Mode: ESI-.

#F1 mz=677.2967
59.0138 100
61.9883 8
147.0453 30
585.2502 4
Not annotated. CE 27.5.

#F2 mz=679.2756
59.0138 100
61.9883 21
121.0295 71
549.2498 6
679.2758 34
Ion formula C37H43O12-; adduct and structure open. CE 27.5.
Fragment ions: 59.0138 C2H3O2- | 121.0295 C7H5O2- | 549.2498 C32H37O8- (C5H6O4 lost) | 679.2758 C37H43O12- precursor

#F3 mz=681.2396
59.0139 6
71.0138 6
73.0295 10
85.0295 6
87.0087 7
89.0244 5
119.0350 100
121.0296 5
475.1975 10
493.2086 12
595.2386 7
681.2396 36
Likely formula C32H42O16 ([M-H]-, ion C32H41O16-). CE 27.5.
Fragment ions: 59.0139 C2H3O2- | 71.0138 C3H3O2- | 73.0295 C3H5O2- | 85.0295 C4H5O2- | 87.0087 C3H3O3- | 89.0244 C3H5O3- | 119.0350 C4H7O4- | 121.0296 C7H5O2- | 475.1975 C25H31O9- | 493.2086 C25H33O10- (C7H8O6 lost) | 681.2396 C32H41O16- precursor

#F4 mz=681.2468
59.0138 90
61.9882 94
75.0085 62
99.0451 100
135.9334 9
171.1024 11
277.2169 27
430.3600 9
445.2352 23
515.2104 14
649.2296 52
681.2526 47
The ion is best explained as C26H41N4O17-. CE 27.5.
Fragment ions: 59.0138 C2H3O2- | 75.0085 C2H3O3- | 99.0451 C5H7O2- | 171.1024 C9H15O3- | 277.2169 C16H27N3O-• | 445.2352 C24H33N2O6- | 515.2104 C19H35N2O14- (C7H6N2O3 lost) | 681.2526 C26H41N4O17- precursor

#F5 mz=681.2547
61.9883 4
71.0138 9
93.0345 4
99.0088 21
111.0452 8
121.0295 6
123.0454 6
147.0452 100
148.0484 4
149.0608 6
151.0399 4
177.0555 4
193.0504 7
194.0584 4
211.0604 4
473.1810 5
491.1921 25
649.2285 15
Likely formula C36H42O13 ([M-H]-, ion C36H41O13-). CE 27.5.
Fragment ions: 71.0138 C3H3O2- | 93.0345 C6H5O- | 99.0088 C4H3O3- | 111.0452 C6H7O2- | 121.0295 C7H5O2- | 123.0454 C7H7O2- | 147.0452 C9H7O2- | 149.0608 C9H9O2- | 151.0399 C8H7O3- | 177.0555 C10H9O3- | 193.0504 C10H9O4- | 491.1921 C25H31O10- (C11H10O3 lost)

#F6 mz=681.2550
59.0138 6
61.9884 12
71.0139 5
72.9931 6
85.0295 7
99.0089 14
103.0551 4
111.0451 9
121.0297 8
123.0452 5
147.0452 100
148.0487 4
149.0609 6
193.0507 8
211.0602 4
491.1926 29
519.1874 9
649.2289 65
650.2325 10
Ion formula C36H41O13-; adduct and structure open. CE 27.5.
Fragment ions: 59.0138 C2H3O2- | 71.0139 C3H3O2- | 72.9931 C2HO3- | 85.0295 C4H5O2- | 99.0089 C4H3O3- | 103.0551 C8H7- | 111.0451 C6H7O2- | 121.0297 C7H5O2- | 123.0452 C7H7O2- | 147.0452 C9H7O2- | 149.0609 C9H9O2- | 193.0507 C10H9O4- | 491.1926 C25H31O10- (C11H10O3 lost) | 519.1874 C26H31O11- (C10H10O2 lost) | 649.2289 C35H37O12- (CH4O lost)

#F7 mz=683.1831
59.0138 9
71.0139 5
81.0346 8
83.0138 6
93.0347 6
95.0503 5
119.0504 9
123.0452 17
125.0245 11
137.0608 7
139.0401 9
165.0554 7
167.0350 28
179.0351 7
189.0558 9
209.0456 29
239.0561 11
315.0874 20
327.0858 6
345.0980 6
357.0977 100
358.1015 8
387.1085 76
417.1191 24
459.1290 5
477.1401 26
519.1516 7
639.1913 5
Likely formula C30H36O18 ([M-H]-, ion C30H35O18-). CE 27.5.
Fragment ions: 59.0138 C2H3O2- | 71.0139 C3H3O2- | 81.0346 C5H5O- | 83.0138 C4H3O2- | 93.0347 C6H5O- | 95.0503 C6H7O- | 119.0504 C8H7O- | 123.0452 C7H7O2- | 125.0245 C6H5O3- | 137.0608 C8H9O2- | 139.0401 C7H7O3- | 165.0554 C9H9O3- | 167.0350 C8H7O4- | 179.0351 C9H7O4- | 189.0558 C11H9O3- | 209.0456 C10H9O5- | 239.0561 C11H11O6- | 315.0874 C17H15O6- | 345.0980 C18H17O7- | 357.0977 C19H17O7- | 387.1085 C20H19O8- | 417.1191 C21H21O9- | 477.1401 C23H25O11- | 519.1516 C25H27O12- (C5H8O6 lost)

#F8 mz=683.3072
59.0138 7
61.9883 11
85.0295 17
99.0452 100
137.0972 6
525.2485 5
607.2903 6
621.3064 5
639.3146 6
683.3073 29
Ion formula C37H47O12-; adduct and structure open. CE 27.5.
Fragment ions: 59.0138 C2H3O2- | 85.0295 C4H5O2- | 99.0452 C5H7O2- | 137.0972 C9H13O- | 683.3073 C37H47O12- precursor

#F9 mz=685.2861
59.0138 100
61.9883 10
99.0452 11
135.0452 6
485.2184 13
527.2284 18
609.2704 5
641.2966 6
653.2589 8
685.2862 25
Ion formula C36H45O13-; adduct and structure open. CE 27.5.
Fragment ions: 59.0138 C2H3O2- | 99.0452 C5H7O2- | 135.0452 C8H7O2- | 485.2184 C27H33O8- | 527.2284 C29H35O9- (C7H10O4 lost) | 609.2704 C34H41O10- (C2H4O3 lost) | 641.2966 C35H45O11- (CO2 lost) | 685.2862 C36H45O13- precursor

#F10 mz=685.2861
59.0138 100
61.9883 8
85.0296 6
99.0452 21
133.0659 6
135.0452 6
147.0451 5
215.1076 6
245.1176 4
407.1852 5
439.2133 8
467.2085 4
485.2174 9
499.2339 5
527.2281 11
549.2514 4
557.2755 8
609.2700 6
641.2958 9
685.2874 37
Likely formula C36H46O13 ([M-H]-, ion C36H45O13-). CE 27.5.
Fragment ions: 59.0138 C2H3O2- | 85.0296 C4H5O2- | 99.0452 C5H7O2- | 133.0659 C9H9O- | 135.0452 C8H7O2- | 147.0451 C9H7O2- | 215.1076 C14H15O2- | 439.2133 C26H31O6- | 467.2085 C27H31O7- | 499.2339 C28H35O8- (C8H10O5 lost) | 549.2514 C32H37O8- (C4H8O5 lost) | 557.2755 C31H41O9- (C5H4O4 lost) | 685.2874 C36H45O13- precursor

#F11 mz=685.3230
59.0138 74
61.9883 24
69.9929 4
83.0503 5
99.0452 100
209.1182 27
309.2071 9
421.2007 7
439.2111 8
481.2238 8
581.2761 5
Ion formula C37H49O12-; adduct and structure open. CE 27.5.
Fragment ions: 59.0138 C2H3O2- | 83.0503 C5H7O- | 99.0452 C5H7O2- | 209.1182 C12H17O3- | 309.2071 C18H29O4- | 481.2238 C28H33O7- | 581.2761 C33H41O9- (C4H8O3 lost)

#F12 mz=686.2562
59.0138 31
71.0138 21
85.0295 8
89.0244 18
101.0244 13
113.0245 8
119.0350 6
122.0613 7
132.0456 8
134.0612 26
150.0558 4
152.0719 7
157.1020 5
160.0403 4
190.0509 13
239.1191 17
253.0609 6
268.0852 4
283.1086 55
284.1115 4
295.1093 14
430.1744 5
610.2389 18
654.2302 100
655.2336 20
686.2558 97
Likely formula C33H41N3O13 ([M-H]-, ion C33H40N3O13-). CE 27.5.
Fragment ions: 59.0138 C2H3O2- | 71.0138 C3H3O2- | 85.0295 C4H5O2- | 89.0244 C3H5O3- | 101.0244 C4H5O3- | 113.0245 C5H5O3- | 119.0350 C4H7O4- | 122.0613 C7H8NO- | 132.0456 C8H6NO- | 134.0612 C8H8NO- | 150.0558 C8H8NO2- | 152.0719 C8H10NO2- | 157.1020 C12H13- | 160.0403 C9H6NO2- | 190.0509 C10H8NO3- | 239.1191 C15H15N2O- | 295.1093 C17H15N2O3- | 430.1744 C19H28NO10- | 654.2302 C32H36N3O12- (CH4O lost) | 686.2558 C33H40N3O13- precursor

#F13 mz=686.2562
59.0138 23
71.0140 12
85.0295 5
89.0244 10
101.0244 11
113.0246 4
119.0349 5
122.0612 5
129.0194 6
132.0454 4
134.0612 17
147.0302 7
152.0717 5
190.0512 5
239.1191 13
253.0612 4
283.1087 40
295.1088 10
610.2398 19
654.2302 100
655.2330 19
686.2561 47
Likely formula C33H41N3O13 ([M-H]-, ion C33H40N3O13-). CE 27.5.
Fragment ions: 59.0138 C2H3O2- | 71.0140 C3H3O2- | 85.0295 C4H5O2- | 89.0244 C3H5O3- | 101.0244 C4H5O3- | 113.0246 C5H5O3- | 119.0349 C4H7O4- | 122.0612 C7H8NO- | 129.0194 C5H5O4- | 132.0454 C8H6NO- | 134.0612 C8H8NO- | 147.0302 C5H7O5- | 152.0717 C8H10NO2- | 190.0512 C10H8NO3- | 239.1191 C15H15N2O- | 283.1087 C16H15N2O3- | 295.1088 C17H15N2O3- | 654.2302 C32H36N3O12- (CH4O lost) | 686.2561 C33H40N3O13- precursor

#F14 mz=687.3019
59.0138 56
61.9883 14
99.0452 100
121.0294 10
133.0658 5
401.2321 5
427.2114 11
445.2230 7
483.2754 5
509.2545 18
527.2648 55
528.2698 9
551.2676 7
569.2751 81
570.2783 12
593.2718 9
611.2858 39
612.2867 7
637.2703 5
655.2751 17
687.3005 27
Ion formula C36H47O13-; adduct and structure open. CE 27.5.
Fragment ions: 59.0138 C2H3O2- | 99.0452 C5H7O2- | 121.0294 C7H5O2- | 133.0658 C9H9O- | 445.2230 C25H33O7- | 483.2754 C29H39O6- | 509.2545 C30H37O7- (C6H10O6 lost) | 527.2648 C30H39O8- (C6H8O5 lost) | 551.2676 C32H39O8- (C4H8O5 lost) | 611.2858 C34H43O10- (C2H4O3 lost) | 687.3005 C36H47O13- precursor

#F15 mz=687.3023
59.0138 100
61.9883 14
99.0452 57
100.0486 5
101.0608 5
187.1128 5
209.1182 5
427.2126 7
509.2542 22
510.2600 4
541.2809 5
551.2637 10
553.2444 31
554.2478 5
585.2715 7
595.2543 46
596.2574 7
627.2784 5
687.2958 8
Ion formula C36H47O13-; adduct and structure open. CE 27.5.
Fragment ions: 59.0138 C2H3O2- | 99.0452 C5H7O2- | 101.0608 C5H9O2- | 187.1128 C13H15O- | 209.1182 C12H17O3- | 427.2126 C25H31O6- | 509.2542 C30H37O7- (C6H10O6 lost) | 541.2809 C31H41O8- (C5H6O5 lost) | 553.2444 C31H37O9- (C5H10O4 lost) | 585.2715 C32H41O10- (C4H6O3 lost)

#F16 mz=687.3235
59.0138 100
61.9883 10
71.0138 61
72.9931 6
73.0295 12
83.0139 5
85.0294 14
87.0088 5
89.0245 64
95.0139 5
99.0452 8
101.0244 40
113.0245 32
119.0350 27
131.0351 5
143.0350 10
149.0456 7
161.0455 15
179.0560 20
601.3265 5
Ion formula C33H51O15-; adduct and structure open. CE 27.5.
Fragment ions: 59.0138 C2H3O2- | 71.0138 C3H3O2- | 72.9931 C2HO3- | 73.0295 C3H5O2- | 83.0139 C4H3O2- | 85.0294 C4H5O2- | 87.0088 C3H3O3- | 89.0245 C3H5O3- | 95.0139 C5H3O2- | 99.0452 C5H7O2- | 101.0244 C4H5O3- | 113.0245 C5H5O3- | 119.0350 C4H7O4- | 131.0351 C5H7O4- | 143.0350 C6H7O4- | 149.0456 C5H9O5- | 161.0455 C6H9O5- | 179.0560 C6H11O6- | 601.3265 C30H49O12- (C3H2O3 lost)

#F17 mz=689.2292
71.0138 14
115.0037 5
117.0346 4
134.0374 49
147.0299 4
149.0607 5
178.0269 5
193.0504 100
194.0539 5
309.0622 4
Ion formula C30H41O18-; adduct and structure open. CE 27.5.
Fragment ions: 71.0138 C3H3O2- | 115.0037 C4H3O4- | 117.0346 C8H5O- | 134.0374 C8H6O2-• | 147.0299 C5H7O5- | 149.0607 C9H9O2- | 193.0504 C10H9O4- | 309.0622 C14H13O8-

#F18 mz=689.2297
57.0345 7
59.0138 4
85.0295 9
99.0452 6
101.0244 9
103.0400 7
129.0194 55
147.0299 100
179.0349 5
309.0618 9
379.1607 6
Likely formula C30H42O18 ([M-H]-, ion C30H41O18-). CE 27.5.
Fragment ions: 57.0345 C3H5O- | 59.0138 C2H3O2- | 85.0295 C4H5O2- | 99.0452 C5H7O2- | 101.0244 C4H5O3- | 103.0400 C4H7O3- | 129.0194 C5H5O4- | 147.0299 C5H7O5- | 179.0349 C9H7O4- | 309.0618 C14H13O8-

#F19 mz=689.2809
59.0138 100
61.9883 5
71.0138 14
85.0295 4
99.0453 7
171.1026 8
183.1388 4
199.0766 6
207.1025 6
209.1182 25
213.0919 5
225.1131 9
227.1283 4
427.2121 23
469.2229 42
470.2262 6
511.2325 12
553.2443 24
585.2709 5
Ion formula C35H45O14-; adduct and structure open. CE 27.5.
Fragment ions: 59.0138 C2H3O2- | 71.0138 C3H3O2- | 85.0295 C4H5O2- | 99.0453 C5H7O2- | 171.1026 C9H15O3- | 183.1388 C11H19O2- | 199.0766 C13H11O2- | 207.1025 C12H15O3- | 209.1182 C12H17O3- | 213.0919 C14H13O2- | 225.1131 C12H17O4- | 469.2229 C27H33O7- | 553.2443 C31H37O9- (C4H8O5 lost) | 585.2709 C32H41O10- (C3H4O4 lost)

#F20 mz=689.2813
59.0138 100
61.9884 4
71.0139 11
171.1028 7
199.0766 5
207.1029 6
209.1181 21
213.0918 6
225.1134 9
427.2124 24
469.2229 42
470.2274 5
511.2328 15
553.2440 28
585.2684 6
Ion formula C35H45O14-; adduct and structure open. CE 27.5.
Fragment ions: 59.0138 C2H3O2- | 71.0139 C3H3O2- | 171.1028 C9H15O3- | 199.0766 C13H11O2- | 207.1029 C12H15O3- | 209.1181 C12H17O3- | 213.0918 C14H13O2- | 225.1134 C12H17O4- | 427.2124 C25H31O6- | 469.2229 C27H33O7- | 553.2440 C31H37O9- (C4H8O5 lost)

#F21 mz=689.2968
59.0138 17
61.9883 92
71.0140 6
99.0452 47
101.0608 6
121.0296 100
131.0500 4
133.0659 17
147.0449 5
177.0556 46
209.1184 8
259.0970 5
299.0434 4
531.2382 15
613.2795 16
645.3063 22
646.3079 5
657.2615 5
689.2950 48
Ion formula C39H45O11-; adduct and structure open. CE 27.5.
Fragment ions: 59.0138 C2H3O2- | 71.0140 C3H3O2- | 99.0452 C5H7O2- | 101.0608 C5H9O2- | 121.0296 C7H5O2- | 131.0500 C9H7O- | 133.0659 C9H9O- | 147.0449 C9H7O2- | 177.0556 C10H9O3- | 209.1184 C12H17O3- | 689.2950 C39H45O11- precursor

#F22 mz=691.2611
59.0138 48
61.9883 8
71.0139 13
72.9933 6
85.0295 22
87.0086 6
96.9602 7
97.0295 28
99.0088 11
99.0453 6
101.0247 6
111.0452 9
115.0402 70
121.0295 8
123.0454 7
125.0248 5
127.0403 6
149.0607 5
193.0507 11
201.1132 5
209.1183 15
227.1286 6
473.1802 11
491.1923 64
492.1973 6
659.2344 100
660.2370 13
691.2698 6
Likely formula C34H44O15 ([M-H]-, ion C34H43O15-). CE 27.5.
Fragment ions: 59.0138 C2H3O2- | 71.0139 C3H3O2- | 72.9933 C2HO3- | 85.0295 C4H5O2- | 87.0086 C3H3O3- | 97.0295 C5H5O2- | 99.0088 C4H3O3- | 99.0453 C5H7O2- | 101.0247 C4H5O3- | 111.0452 C6H7O2- | 115.0402 C5H7O3- | 121.0295 C7H5O2- | 123.0454 C7H7O2- | 125.0248 C6H5O3- | 127.0403 C6H7O3- | 149.0607 C9H9O2- | 193.0507 C10H9O4- | 201.1132 C10H17O4- | 209.1183 C12H17O3- | 227.1286 C12H19O4- | 491.1923 C25H31O10- | 659.2344 C33H39O14- (CH4O lost) | 691.2698 C34H43O15- precursor

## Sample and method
Study organism: Melia azedarach
Mass spectrometer: Q Exactive
Study: Reference metabolome of Melia azedarach, several tissues, redundant spectra removed
